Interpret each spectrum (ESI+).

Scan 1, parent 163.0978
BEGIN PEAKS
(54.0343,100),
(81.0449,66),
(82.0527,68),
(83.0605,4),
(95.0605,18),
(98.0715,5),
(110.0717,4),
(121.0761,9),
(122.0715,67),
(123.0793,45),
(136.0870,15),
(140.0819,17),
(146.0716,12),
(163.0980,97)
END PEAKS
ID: Fragments: 122.0715 C6H8N3+, 81.0449 C4H5N2+, 54.0343 C3H4N+. Ion formula C8H11N4+; adduct and structure open. Confidence 1.00. Elutes at 1213 s.

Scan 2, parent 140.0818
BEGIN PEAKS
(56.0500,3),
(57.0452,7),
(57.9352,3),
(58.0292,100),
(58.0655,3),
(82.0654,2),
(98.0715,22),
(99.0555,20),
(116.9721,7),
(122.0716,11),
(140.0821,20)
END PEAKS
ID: Main product ions: 122.0716 C6H8N3+, 99.0555 C4H7N2O+, 98.0715 C4H8N3+, 58.0292 C2H4NO+, 57.0452 C2H5N2+. Ion formula C6H10N3O+; adduct and structure open. Confidence 1.00. Elutes at 1225 s.

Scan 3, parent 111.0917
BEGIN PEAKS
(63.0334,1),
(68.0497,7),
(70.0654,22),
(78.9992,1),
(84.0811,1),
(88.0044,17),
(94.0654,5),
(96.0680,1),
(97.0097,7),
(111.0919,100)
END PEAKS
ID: Peaks explained: 70.0654 C4H8N+, 68.0497 C4H6N+. Ion formula C6H11N2+; adduct and structure open. Confidence 1.00. Elutes at 1223 s.

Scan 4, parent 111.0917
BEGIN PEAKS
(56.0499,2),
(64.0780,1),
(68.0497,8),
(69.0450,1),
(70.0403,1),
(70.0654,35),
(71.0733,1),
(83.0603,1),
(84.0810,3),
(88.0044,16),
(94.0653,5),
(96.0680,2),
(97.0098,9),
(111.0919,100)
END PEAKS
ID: Fragments: 94.0653 C6H8N+, 70.0654 C4H8N+, 68.0497 C4H6N+. Ion formula C6H11N2+; adduct and structure open. Confidence 1.00. Elutes at 1213 s.

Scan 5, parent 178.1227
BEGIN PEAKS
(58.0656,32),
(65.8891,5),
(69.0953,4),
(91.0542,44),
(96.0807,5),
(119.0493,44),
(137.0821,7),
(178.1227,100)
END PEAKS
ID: Fragment formulas: 119.0493 C8H7O+, 96.0807 C6H10N+, 91.0542 C7H7+, 58.0656 C3H8N+. Ion formula C11H16NO+; adduct and structure open. Confidence 1.00. Elutes at 1220 s.
Ranked candidates for C11H16NO [M]+: trimethyl(phenacyl)azanium, C[N+](C)(C)CC(=O)c1ccccc1 (0.45) | (4-formylphenyl)methyl-trimethylazanium, C[N+](C)(C)Cc1ccc(C=O)cc1 (0.07) | trimethyl-(2-oxo-1-phenylethyl)azanium, C[N+](C)(C)C(C=O)c1ccccc1 (0.04) | something else (0.44)

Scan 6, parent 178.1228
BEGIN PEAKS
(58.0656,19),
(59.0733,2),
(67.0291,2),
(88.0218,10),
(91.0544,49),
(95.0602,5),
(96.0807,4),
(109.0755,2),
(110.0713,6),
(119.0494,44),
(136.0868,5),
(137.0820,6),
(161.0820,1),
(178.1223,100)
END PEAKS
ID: Assigned ions: 119.0494 C8H7O+, 91.0544 C7H7+, 58.0656 C3H8N+. Ion formula C11H16NO+; adduct and structure open. Confidence 1.00. Elutes at 1229 s.
Ranked candidates for C11H16NO [M]+: trimethyl(phenacyl)azanium, C[N+](C)(C)CC(=O)c1ccccc1 (0.45) | (4-formylphenyl)methyl-trimethylazanium, C[N+](C)(C)Cc1ccc(C=O)cc1 (0.07) | trimethyl-(2-oxo-1-phenylethyl)azanium, C[N+](C)(C)C(C=O)c1ccccc1 (0.04) | something else (0.44)

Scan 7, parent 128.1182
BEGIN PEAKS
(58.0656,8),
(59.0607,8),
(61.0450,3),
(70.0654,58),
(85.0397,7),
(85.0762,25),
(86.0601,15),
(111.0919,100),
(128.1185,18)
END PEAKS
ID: Fragments: 111.0919 C6H11N2+, 85.0762 C4H9N2+, 70.0654 C4H8N+, 59.0607 C2H7N2+, 58.0656 C3H8N+. Likely formula C6H13N3 ([M+H]+, ion C6H14N3+). Confidence 0.91. Elutes at 1213 s.
Ranked candidates for C6H13N3 [M+H]+: 2-(2-methyl-4,5-dihydroimidazol-1-yl)ethanamine, CC1=NCCN1CCN (0.23) | (2-methyl-1,4,5,6-tetrahydropyrimidin-6-yl)methanamine, CC1=NCCC(CN)N1 (0.06) | 2,6-dimethyl-1,4,5,6-tetrahydropyrimidin-4-amine, CC1=NC(N)CC(C)N1 (0.04) | something else (0.67)

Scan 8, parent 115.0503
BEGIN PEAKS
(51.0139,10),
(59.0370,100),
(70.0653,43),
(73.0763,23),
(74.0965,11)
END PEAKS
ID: Ion formula C4H7N2O2+; adduct and structure open. Confidence 0.95. Elutes at 1226 s.

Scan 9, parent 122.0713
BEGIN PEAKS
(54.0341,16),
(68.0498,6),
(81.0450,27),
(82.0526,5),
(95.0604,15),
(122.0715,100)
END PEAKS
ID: Peaks explained: 81.0450 C4H5N2+, 54.0341 C3H4N+. Ion formula C6H8N3+; adduct and structure open. Confidence 1.00. Elutes at 1229 s.

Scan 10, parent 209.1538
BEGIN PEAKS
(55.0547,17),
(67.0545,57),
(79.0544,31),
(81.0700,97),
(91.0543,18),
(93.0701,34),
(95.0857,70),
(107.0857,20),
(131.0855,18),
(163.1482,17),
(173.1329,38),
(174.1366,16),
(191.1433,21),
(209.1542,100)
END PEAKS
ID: Assigned ions: 95.0857 C7H11+, 81.0700 C6H9+, 67.0545 C5H7+. Ion formula C13H21O2+; adduct and structure open. Confidence 1.00. Elutes at 1228 s.

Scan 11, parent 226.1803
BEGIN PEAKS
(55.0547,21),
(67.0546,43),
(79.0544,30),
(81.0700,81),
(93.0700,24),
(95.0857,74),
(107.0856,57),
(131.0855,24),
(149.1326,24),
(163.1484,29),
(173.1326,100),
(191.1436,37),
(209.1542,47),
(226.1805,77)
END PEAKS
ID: Fragments: 173.1326 C13H17+, 81.0700 C6H9+. Ion formula C13H24NO2+; adduct and structure open. Confidence 1.00. Elutes at 1230 s.

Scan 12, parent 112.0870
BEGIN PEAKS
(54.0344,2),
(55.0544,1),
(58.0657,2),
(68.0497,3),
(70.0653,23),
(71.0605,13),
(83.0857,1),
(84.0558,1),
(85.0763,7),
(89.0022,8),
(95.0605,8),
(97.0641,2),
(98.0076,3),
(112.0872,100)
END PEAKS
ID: Peaks explained: 71.0605 C3H7N2+, 70.0653 C4H8N+. Ion formula C5H10N3+; adduct and structure open. Confidence 1.00. Elutes at 1228 s.

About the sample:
Organism or sample type: Camellia sinensis
Mass spectrometer: Thermo Q-Exactive Focus
Preparation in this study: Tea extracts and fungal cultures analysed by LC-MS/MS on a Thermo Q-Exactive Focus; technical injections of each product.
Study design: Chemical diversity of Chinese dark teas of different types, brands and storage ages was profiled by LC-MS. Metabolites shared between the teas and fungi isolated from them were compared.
Material: dark tea leaves
Dataset: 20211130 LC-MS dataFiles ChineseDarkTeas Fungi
